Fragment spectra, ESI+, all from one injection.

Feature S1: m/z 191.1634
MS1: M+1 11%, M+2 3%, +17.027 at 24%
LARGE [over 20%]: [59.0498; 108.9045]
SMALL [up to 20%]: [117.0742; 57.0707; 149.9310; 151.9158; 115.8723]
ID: Ion C10H23O3+, likely [M+H]+ of C10H22O3; structure open. Class: Organooxygen compounds. Estimated probability 0.98. Retention 1407 s. Collision energy 35.
Fragment ions: 57.0707: C4H9+; 59.0498: C3H7O+
Candidates for C10H22O3 [M+H]+, with the chance of each: 1-(1-butoxypropan-2-yloxy)propan-2-ol, CCCCOCC(C)OCC(C)O: 0.19; 2-(2-butoxypropoxy)propan-1-ol, CCCCOC(C)COC(C)CO: 0.03; other: 0.78

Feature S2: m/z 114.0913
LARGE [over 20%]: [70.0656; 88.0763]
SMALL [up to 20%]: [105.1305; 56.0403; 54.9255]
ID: Ion formula C6H12NO+; adduct and structure open. Estimated probability 0.92. Retention 1411 s. Collision energy 35.
Fragment ions: 70.0656: C4H8N+; 88.0763: C4H10NO+
Candidates for C6H11NO [M+H]+, with the chance of each: 2,4,5-trimethyl-2,5-dihydro-1,3-oxazole, CC1=NC(C)OC1C: 0.26; other: 0.74

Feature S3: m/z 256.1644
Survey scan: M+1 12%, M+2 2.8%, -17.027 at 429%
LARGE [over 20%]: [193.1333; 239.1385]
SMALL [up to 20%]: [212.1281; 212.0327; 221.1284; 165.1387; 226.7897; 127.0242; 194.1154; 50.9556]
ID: Ion C12H22N3O3+, likely [M+NH4]+ of C12H18N2O3; structure open. Estimated probability 0.94. Retention 1414 s. Collision energy 35.
Fragment ions: 165.1387: C10H17N2+; 193.1333: C11H17N2O+; 212.1281: C11H18NO3+; 221.1284: C12H17N2O2+; 239.1385: C12H19N2O3+

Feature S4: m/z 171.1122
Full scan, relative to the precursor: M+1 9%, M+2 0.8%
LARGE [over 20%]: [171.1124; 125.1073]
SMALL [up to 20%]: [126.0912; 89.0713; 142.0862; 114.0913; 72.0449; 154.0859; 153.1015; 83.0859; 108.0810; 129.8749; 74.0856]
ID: Ion formula C8H15N2O2+; adduct and structure open. Estimated probability 0.99. Retention 1418 s. Collision energy 35.
Fragment ions: 72.0449: C3H6NO+; 83.0859: C6H11+; 89.0713: C3H9N2O+; 108.0810: C7H10N+; 114.0913: C6H12NO+; 125.1073: C7H13N2+; 126.0912: C7H12NO+; 142.0862: C7H12NO2+; 153.1015: C8H13N2O+; 154.0859: C8H12NO2+; 171.1124: C8H15N2O2+ precursor
Candidates for C8H14N2O2 [M+H]+, with the chance of each: 1,5-diazecane-2,6-dione, O=C1CCCCNC(=O)CCN1: 0.10; other: 0.90

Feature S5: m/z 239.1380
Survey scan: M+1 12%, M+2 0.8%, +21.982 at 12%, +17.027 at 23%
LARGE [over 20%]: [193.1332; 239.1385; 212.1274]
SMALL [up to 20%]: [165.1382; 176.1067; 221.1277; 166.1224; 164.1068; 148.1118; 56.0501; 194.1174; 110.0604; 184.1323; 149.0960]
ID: Ion formula C12H19N2O3+; adduct and structure open. Class: Carboxylic acids and derivatives. Estimated probability 0.98. Retention 1421 s. Collision energy 35.
Fragment ions: 56.0501: C3H6N+; 148.1118: C10H14N+; 164.1068: C10H14NO+; 165.1382: C10H17N2+; 166.1224: C10H16NO+; 176.1067: C11H14NO+; 193.1332: C11H17N2O+; 212.1274: C11H18NO3+; 221.1277: C12H17N2O2+; 239.1385: C12H19N2O3+ precursor
Candidates for C12H18N2O3 [M+H]+, with the chance of each: O=C(O)C1C2CNCC(C2)C2CCCC(=O)N21: 0.04; 2-amino-6-(2-formyl-5-methylpyrrol-1-yl)hexanoic acid, Cc1ccc(C=O)n1CCCCC(N)C(=O)O (in silico): 0.04; O=C(O)C1CC2(CN1)CC1(CCCC1)NC2=O: 0.03; other: 0.89

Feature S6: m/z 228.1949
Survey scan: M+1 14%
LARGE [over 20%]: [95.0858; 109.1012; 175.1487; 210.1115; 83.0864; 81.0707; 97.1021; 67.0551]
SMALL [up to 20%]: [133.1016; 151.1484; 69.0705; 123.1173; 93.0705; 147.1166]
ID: Ion formula C13H26NO2+; adduct and structure open. Estimated probability 1.00. Retention 1421 s. Collision energy 35.
Fragment ions: 67.0551: C5H7+; 69.0705: C5H9+; 81.0707: C6H9+; 83.0864: C6H11+; 93.0705: C7H9+; 95.0858: C7H11+; 97.1021: C7H13+; 109.1012: C8H13+; 123.1173: C9H15+; 133.1016: C10H13+; 147.1166: C11H15+; 151.1484: C11H19+; 175.1487: C13H19+

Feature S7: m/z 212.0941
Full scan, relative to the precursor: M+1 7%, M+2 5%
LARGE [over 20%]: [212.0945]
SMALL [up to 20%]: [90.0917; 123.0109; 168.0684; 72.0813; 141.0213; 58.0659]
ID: Ion formula C7H18NO4S+; adduct and structure open. Class: Organic sulfonic acids and derivatives. Estimated probability 1.00. Retention 1428 s. Collision energy 35.
Fragment ions: 58.0659: C3H8N+; 72.0813: C4H10N+; 90.0917: C4H12NO+; 123.0109: C3H7O3S+; 141.0213: C3H9O4S+; 168.0684: C5H14NO3S+; 212.0945: C7H18NO4S+ precursor

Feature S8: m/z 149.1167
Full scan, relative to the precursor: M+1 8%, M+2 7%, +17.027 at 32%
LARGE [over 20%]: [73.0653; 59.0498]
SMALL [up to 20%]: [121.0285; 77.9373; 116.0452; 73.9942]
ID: Ion C7H17O3+, likely [M+H]+ of C7H16O3; structure open. Class: Organooxygen compounds. Estimated probability 0.98. Retention 1429 s. Collision energy 35.
Fragment ions: 59.0498: C3H7O+; 73.0653: C4H9O+
Candidates for C7H16O3 [M+H]+, with the chance of each: 1-(1-methoxypropan-2-yloxy)propan-2-ol, COCC(C)OCC(C)O: 0.21; 2-(2-methoxypropoxy)propan-1-ol, COC(C)COC(C)CO: 0.03; other: 0.76

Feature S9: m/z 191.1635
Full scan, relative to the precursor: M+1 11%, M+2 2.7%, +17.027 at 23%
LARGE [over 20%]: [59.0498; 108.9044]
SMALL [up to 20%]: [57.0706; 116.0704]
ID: Ion C10H23O3+, likely [M+H]+ of C10H22O3; structure open. Class: Organooxygen compounds. Estimated probability 0.99. Retention 1432 s. Collision energy 35.
Fragment ions: 57.0706: C4H9+; 59.0498: C3H7O+
Candidates for C10H22O3 [M+H]+, with the chance of each: 1-(1-butoxypropan-2-yloxy)propan-2-ol, CCCCOCC(C)OCC(C)O: 0.19; 2-(2-butoxypropoxy)propan-1-ol, CCCCOC(C)COC(C)CO: 0.03; other: 0.78

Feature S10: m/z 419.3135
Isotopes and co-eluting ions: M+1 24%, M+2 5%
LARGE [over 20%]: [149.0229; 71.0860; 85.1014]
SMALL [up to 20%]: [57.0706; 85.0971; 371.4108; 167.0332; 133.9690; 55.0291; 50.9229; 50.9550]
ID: Ion formula C26H43O4+; adduct and structure open. Class: Benzene and substituted derivatives. Estimated probability 1.00. Retention 1432 s. Collision energy 35.
Fragment ions: 57.0706: C4H9+; 71.0860: C5H11+; 85.1014: C6H13+; 149.0229: C8H5O3+; 167.0332: C8H7O4+

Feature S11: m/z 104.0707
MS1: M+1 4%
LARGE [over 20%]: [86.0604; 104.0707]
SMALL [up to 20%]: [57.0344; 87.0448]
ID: Ion formula C4H10NO2+; adduct and structure open. Estimated probability 0.95. Retention 1439 s. Collision energy 35.
Fragment ions: 57.0344: C3H5O+; 86.0604: C4H8NO+; 87.0448: C4H7O2+; 104.0707: C4H10NO2+ precursor
Candidates for C4H9NO2 [M+H]+, with the chance of each: HBA, CC(O)CC(N)=O: 0.06; amino(oxetan-3-yl)methanol, NC(O)C1COC1: 0.04; 3-amino-2-hydroxybutanal, CC(N)C(O)C=O: 0.04; other: 0.86

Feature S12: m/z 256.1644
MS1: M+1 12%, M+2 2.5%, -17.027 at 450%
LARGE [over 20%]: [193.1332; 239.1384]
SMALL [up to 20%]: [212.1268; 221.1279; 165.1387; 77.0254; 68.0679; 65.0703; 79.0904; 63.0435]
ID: Ion C12H22N3O3+, likely [M+NH4]+ of C12H18N2O3; structure open. Estimated probability 0.93. Retention 1440 s. Collision energy 35.
Fragment ions: 165.1387: C10H17N2+; 193.1332: C11H17N2O+; 212.1268: C11H18NO3+; 221.1279: C12H17N2O2+; 239.1384: C12H19N2O3+

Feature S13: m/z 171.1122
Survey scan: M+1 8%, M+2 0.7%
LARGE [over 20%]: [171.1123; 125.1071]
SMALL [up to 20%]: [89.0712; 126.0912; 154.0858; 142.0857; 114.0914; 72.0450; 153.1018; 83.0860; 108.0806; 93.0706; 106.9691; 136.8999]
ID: Ion formula C8H15N2O2+; adduct and structure open. Estimated probability 0.99. Retention 1443 s. Collision energy 35.
Fragment ions: 72.0450: C3H6NO+; 83.0860: C6H11+; 89.0712: C3H9N2O+; 108.0806: C7H10N+; 114.0914: C6H12NO+; 125.1071: C7H13N2+; 126.0912: C7H12NO+; 142.0857: C7H12NO2+; 153.1018: C8H13N2O+; 154.0858: C8H12NO2+; 171.1123: C8H15N2O2+ precursor
Candidates for C8H14N2O2 [M+H]+, with the chance of each: 1,5-diazecane-2,6-dione, O=C1CCCCNC(=O)CCN1: 0.10; other: 0.90

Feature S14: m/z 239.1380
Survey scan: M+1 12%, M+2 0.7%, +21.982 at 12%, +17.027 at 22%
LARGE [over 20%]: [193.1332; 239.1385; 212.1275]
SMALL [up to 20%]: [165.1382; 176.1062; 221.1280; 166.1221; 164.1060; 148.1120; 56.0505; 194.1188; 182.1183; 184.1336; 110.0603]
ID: Ion formula C12H19N2O3+; adduct and structure open. Class: Carboxylic acids and derivatives. Estimated probability 0.98. Retention 1443 s. Collision energy 35.
Fragment ions: 148.1120: C10H14N+; 164.1060: C10H14NO+; 165.1382: C10H17N2+; 166.1221: C10H16NO+; 176.1062: C11H14NO+; 193.1332: C11H17N2O+; 212.1275: C11H18NO3+; 221.1280: C12H17N2O2+; 239.1385: C12H19N2O3+ precursor

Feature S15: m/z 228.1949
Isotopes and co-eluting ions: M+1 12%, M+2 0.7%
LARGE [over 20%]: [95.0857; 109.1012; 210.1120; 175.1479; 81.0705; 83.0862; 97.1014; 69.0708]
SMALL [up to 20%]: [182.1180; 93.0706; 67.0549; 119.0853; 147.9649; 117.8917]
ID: Ion formula C13H26NO2+; adduct and structure open. Estimated probability 1.00. Retention 1447 s. Collision energy 35.
Fragment ions: 67.0549: C5H7+; 69.0708: C5H9+; 81.0705: C6H9+; 83.0862: C6H11+; 93.0706: C7H9+; 95.0857: C7H11+; 97.1014: C7H13+; 109.1012: C8H13+; 119.0853: C9H11+; 175.1479: C13H19+

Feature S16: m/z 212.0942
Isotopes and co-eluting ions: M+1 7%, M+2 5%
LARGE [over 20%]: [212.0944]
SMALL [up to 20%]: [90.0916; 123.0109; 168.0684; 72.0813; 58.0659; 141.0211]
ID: Ion formula C7H18NO4S+; adduct and structure open. Class: Organic sulfonic acids and derivatives. Estimated probability 1.00. Retention 1454 s. Collision energy 35.
Fragment ions: 58.0659: C3H8N+; 72.0813: C4H10N+; 90.0916: C4H12NO+; 123.0109: C3H7O3S+; 141.0211: C3H9O4S+; 168.0684: C5H14NO3S+; 212.0944: C7H18NO4S+ precursor

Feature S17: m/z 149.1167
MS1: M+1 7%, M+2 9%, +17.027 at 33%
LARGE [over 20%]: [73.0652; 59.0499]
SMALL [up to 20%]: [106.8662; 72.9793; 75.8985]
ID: Ion formula C7H17O3+; adduct and structure open. Class: Organooxygen compounds. Estimated probability 0.98. Retention 1454 s. Collision energy 35.
Fragment ions: 59.0499: C3H7O+; 73.0652: C4H9O+

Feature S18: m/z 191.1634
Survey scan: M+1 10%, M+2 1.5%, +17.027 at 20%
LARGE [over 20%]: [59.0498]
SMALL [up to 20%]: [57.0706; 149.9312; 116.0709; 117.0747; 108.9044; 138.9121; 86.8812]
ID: Ion C10H23O3+, likely [M+H]+ of C10H22O3; structure open. Class: Organooxygen compounds. Estimated probability 0.98. Retention 1457 s. Collision energy 35.
Fragment ions: 57.0706: C4H9+; 59.0498: C3H7O+
Candidates for C10H22O3 [M+H]+, with the chance of each: 1-(1-butoxypropan-2-yloxy)propan-2-ol, CCCCOCC(C)OCC(C)O: 0.19; 2-(2-butoxypropoxy)propan-1-ol, CCCCOC(C)COC(C)CO: 0.03; other: 0.78

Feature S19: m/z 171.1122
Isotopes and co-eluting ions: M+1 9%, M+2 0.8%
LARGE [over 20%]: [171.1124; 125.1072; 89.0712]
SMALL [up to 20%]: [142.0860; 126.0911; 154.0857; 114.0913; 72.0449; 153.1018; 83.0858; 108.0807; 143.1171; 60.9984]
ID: Ion formula C8H15N2O2+; adduct and structure open. Estimated probability 0.99. Retention 1465 s. Collision energy 35.
Fragment ions: 72.0449: C3H6NO+; 83.0858: C6H11+; 89.0712: C3H9N2O+; 108.0807: C7H10N+; 114.0913: C6H12NO+; 125.1072: C7H13N2+; 126.0911: C7H12NO+; 142.0860: C7H12NO2+; 153.1018: C8H13N2O+; 154.0857: C8H12NO2+; 171.1124: C8H15N2O2+ precursor
Candidates for C8H14N2O2 [M+H]+, with the chance of each: 1,5-diazecane-2,6-dione, O=C1CCCCNC(=O)CCN1: 0.10; other: 0.90

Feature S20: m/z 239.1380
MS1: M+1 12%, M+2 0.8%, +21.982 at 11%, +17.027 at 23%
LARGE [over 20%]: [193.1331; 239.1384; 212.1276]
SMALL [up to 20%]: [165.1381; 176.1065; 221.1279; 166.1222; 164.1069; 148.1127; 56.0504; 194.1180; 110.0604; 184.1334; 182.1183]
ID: Ion formula C12H19N2O3+; adduct and structure open. Class: Carboxylic acids and derivatives. Estimated probability 0.98. Retention 1465 s. Collision energy 35.
Fragment ions: 148.1127: C10H14N+; 164.1069: C10H14NO+; 165.1381: C10H17N2+; 166.1222: C10H16NO+; 176.1065: C11H14NO+; 193.1331: C11H17N2O+; 212.1276: C11H18NO3+; 221.1279: C12H17N2O2+; 239.1384: C12H19N2O3+ precursor

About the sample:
Sample origin: Mus musculus
MS platform: Thermo Q Exactive Orbitrap
Sample: material: fetal brain; treatment: 13C-glucose infusion of dam for 3 hours; health: normal pregnancy (euglycemic); time: embryonic day 15; genotype: wild type dam; chromatography: HILIC; SeQuant ZIC-HILIC (150 x 2.1mm,5um)
Data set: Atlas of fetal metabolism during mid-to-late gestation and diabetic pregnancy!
